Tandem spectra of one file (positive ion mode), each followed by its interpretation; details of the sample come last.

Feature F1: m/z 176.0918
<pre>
| 140.0706 | 100 | C7H10NO2+
| 176.0918 | 94 | C7H14NO4+ precursor
| 158.0812 | 51 | C7H12NO3+
| 97.0289 | 44 | C5H5O2+
| 141.0546 | 38 | C7H9O3+
| 95.0498 | 24 | C6H7O+
| 98.0605 | 24 | C5H8NO+
| 123.0443 | 15 | C7H7O2+
| 67.0550 | 15 | C5H7+
| 116.0710 | 13 | C5H10NO2+
| 122.0602 | 10 | C7H8NO+
| 159.0653 | 9 | C7H11O4+
| 112.0759 | 8 | C6H10NO+
| 94.0656 | 8 | C6H8N+
| 70.0658 | 8 | C4H8N+
| 130.0862 | 7 | C6H12NO2+
| 130.0499 | 7 | C5H8NO3+
| 113.0602 | 7 | C6H9O2+
</pre>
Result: Likely formula C7H13NO4 ([M+H]+, ion C7H14NO4+). Confidence 0.71. Retention 21 s.
Chance of each structure for C7H13NO4 [M+H]+: Calistegin B2, OC1C2CCC(O)(N2)C(O)C1O, p=0.07; 3,5-dihydroxy-7-iminoheptanoic acid, N=CCC(O)CC(O)CC(=O)O, p=0.06; something else, p=0.87

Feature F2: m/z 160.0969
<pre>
| 142.0863 | 100 | C7H12NO2+
| 160.0968 | 71 | C7H14NO3+ precursor
| 125.0599 | 58 | C7H9O2+
| 98.0605 | 24 | C5H8NO+
| 113.9640 | 22 |
| 79.0550 | 18 | C6H7+
| 131.9744 | 17 |
| 116.0710 | 10 | C5H10NO2+
| 124.0757 | 5 | C7H10NO+
| 107.0496 | 5 | C7H7O+
| 72.9381 | 4 |
| 56.9431 | 4 |
| 143.0704 | 4 |
| 90.9486 | 4 |
| 99.0445 | 4 |
| 70.0659 | 3 |
| 69.0344 | 3 |
</pre>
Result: Tentative composition C7H14NO3+. Confidence 0.71. Retention 21 s.

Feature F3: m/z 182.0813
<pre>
| 136.0757 | 100 | C8H10NO+
| 123.0442 | 40 | C7H7O2+
| 165.0546 | 38 | C9H9O3+
| 119.0494 | 24 | C8H7O+
| 147.0440 | 15 | C9H7O2+
| 91.0548 | 13 | C7H7+
| 150.0549 | 11 | C8H8NO2+
| 182.0811 | 7 | C9H12NO3+ precursor
| 95.0496 | 5 | C6H7O+
</pre>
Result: The ion is C9H12NO3+. Likely class: Carboxylic acids and derivatives. Confidence 1.00. Retention 24 s.

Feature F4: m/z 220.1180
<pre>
| 160.0968 | 100 | C7H14NO3+
| 115.0757 | 66 | C6H11O2+
| 142.0864 | 61 | C7H12NO2+
| 146.0813 | 38 | C6H12NO3+
| 188.0919 | 36 | C8H14NO4+
| 202.1074 | 28 | C9H16NO4+
| 100.0762 | 27 | C5H10NO+
| 83.0498 | 22 | C5H7O+
| 93.0340 | 19 | C6H5O+
| 60.0453 | 18 | C2H6NO+
| 143.0701 | 17 | C7H11O3+
| 71.0500 | 17 | C4H7O+
| 56.0504 | 11 | C3H6N+
| 55.0551 | 10 | C4H7+
| 125.0596 | 8 | C7H9O2+
| 110.0606 | 7 | C6H8NO+
| 202.0173 | 7 |
| 85.0654 | 7 | C5H9O+
</pre>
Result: Likely formula C9H17NO5 ([M+H]+, ion C9H18NO5+). Confidence 0.86. Retention 28 s.

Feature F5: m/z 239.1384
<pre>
| 151.0387 | 100 | C8H7O3+
| 222.1117 | 28 |
| 239.1381 | 20 | C12H19N2O3+ precursor
| 72.0814 | 10 | C4H10N+
| 89.1078 | 5 | C4H13N2+
</pre>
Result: Likely formula C12H18N2O3 ([M+H]+, ion C12H19N2O3+). Confidence 1.00. Retention 35 s.
Chance of each structure for C12H18N2O3 [M+H]+: COc1cc(C(=O)NCCCCN)ccc1O (in silico), p=0.21; something else, p=0.79

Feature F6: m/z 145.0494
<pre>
| 99.0443 | 100 | C5H7O2+
| 122.0192 | 73 |
| 71.0498 | 33 | C4H7O+
| 121.9662 | 30 |
| 127.0389 | 29 | C6H7O3+
| 85.0288 | 28 | C4H5O2+
| 145.0492 | 24 | C6H9O4+ precursor
| 84.9601 | 13 |
| 85.0482 | 13 |
| 81.0340 | 12 | C5H5O+
| 69.0343 | 11 | C4H5O+
| 100.0758 | 9 |
| 84.0450 | 8 |
| 97.0291 | 7 | C5H5O2+
| 62.9297 | 7 |
| 83.0133 | 6 | C4H3O2+
| 55.0186 | 6 | C3H3O+
| 97.0080 | 5 |
</pre>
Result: The ion is C6H9O4+. Confidence 1.00. Retention 37 s.

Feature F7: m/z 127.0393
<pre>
| 109.0288 | 100 | C6H5O2+
| 127.0392 | 53 | C6H7O3+ precursor
| 81.0342 | 42 | C5H5O+
| 69.0343 | 9 | C4H5O+
| 53.0396 | 7 | C4H5+
| 84.9604 | 5 |
| 99.0446 | 5 | C5H7O2+
| 71.0500 | 4 | C4H7O+
| 55.0188 | 4 |
</pre>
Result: The ion is C6H7O3+. Confidence 1.00. Retention 37 s.

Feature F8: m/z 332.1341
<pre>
| 85.0291 | 100 | C4H5O2+
| 145.0499 | 40 | C6H9O4+
| 127.0392 | 32 | C6H7O3+
| 107.0495 | 32 | C7H7O+
| 332.1330 | 27 | C14H22NO8+ precursor
| 180.0867 | 24 | C6H14NO5+
| 97.0288 | 23 | C5H5O2+
| 69.0342 | 16 | C4H5O+
| 170.0815 | 15 | C8H12NO3+
| 109.0290 | 13 | C6H5O2+
| 163.0603 | 13 | C6H11O5+
| 153.0545 | 11 | C8H9O3+
| 219.0654 | 10 | C12H11O4+
| 91.0392 | 10 | C3H7O3+
| 235.2226 | 8 |
| 73.0291 | 7 | C3H5O2+
| 233.0821 | 7 | C13H13O4+
| 224.9289 | 7 |
</pre>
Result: The ion is C14H22NO8+. Likely class: Organooxygen compounds. Confidence 1.00. Retention 38 s.

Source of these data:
Instrument: Orbitrap
Run type: pooled QC
Accession: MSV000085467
